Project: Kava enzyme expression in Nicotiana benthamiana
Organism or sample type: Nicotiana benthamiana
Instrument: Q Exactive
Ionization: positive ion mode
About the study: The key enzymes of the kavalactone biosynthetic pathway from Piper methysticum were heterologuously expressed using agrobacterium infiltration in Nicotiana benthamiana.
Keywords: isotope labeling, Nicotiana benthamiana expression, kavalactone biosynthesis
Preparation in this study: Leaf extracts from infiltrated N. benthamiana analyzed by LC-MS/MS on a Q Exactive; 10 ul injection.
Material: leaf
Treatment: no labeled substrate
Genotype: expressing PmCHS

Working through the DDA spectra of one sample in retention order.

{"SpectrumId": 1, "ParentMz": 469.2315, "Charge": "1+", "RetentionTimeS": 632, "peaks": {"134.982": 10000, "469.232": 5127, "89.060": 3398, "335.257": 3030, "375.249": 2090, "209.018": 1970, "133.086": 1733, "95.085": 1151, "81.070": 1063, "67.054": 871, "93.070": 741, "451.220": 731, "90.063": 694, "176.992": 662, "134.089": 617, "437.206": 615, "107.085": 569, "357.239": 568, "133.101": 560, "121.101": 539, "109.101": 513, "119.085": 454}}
Ion C22H39NaO7P+, likely [M+Na]+ of C22H39O7P; structure open. Class: Glycerophospholipids. Confidence 0.99.
Peak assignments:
- 67.054: C5H7+
- 81.070: C6H9+
- 89.060: C4H9O2+
- 93.070: C7H9+
- 95.085: C7H11+
- 107.085: C8H11+
- 109.101: C8H13+
- 119.085: C9H11+
- 121.101: C9H13+
- 133.086: C6H13O3+
- 133.101: C10H13+
- 134.982: CH5NaO4P+
- 176.992: C3H7NaO5P+
- 209.018: C4H11NaO6P+
- 335.257: C21H35O3+ (CH4NaO4P lost)
- 375.249: C21H36NaO4+ (CH3O3P lost)
- 437.206: C21H35NaO6P+ (CH4O lost)
- 451.220: C22H37NaO6P+ (H2O lost)
- 469.232: C22H39NaO7P+ precursor
Ranked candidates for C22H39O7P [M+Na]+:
- 14% CCC=CCC=CCC=CCCCCCCCC(=O)OCC(O)COP(=O)(O)OC (in silico)
- 3% CCC=CCC=CCC=CCCCCCCCC(=O)OC(CO)COP(=O)(O)OC (in silico)
- 83% not listed

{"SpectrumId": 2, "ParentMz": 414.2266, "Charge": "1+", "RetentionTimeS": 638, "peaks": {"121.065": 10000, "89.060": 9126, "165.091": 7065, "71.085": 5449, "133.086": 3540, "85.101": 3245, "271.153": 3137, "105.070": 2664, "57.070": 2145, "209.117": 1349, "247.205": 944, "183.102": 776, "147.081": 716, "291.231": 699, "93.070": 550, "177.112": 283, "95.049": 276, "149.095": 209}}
Tentative composition C24H32NO5+. Confidence 0.64.
Peak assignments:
- 57.070: C4H9+
- 71.085: C5H11+
- 85.101: C6H13+
- 93.070: C7H9+
- 105.070: C8H9+
- 121.065: C8H9O+
- 147.081: C10H11O+
- 165.091: C10H13O2+
- 183.102: C10H15O3+
- 209.117: C12H17O3+
- 247.205: C17H27O+ (C7H5NO4 lost)
- 271.153: C14H23O5+ (C10H9N lost)

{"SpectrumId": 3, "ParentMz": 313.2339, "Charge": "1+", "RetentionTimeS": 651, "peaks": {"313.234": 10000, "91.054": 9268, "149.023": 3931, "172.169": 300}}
Ion C16H34NaO4+, likely [M+Na]+ of C16H34O4; structure open. Class: Organooxygen compounds. This ion alone may not settle the call. Confidence 0.90.
Peak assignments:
- 91.054: C7H7+
- 313.234: C16H34NaO4+ precursor
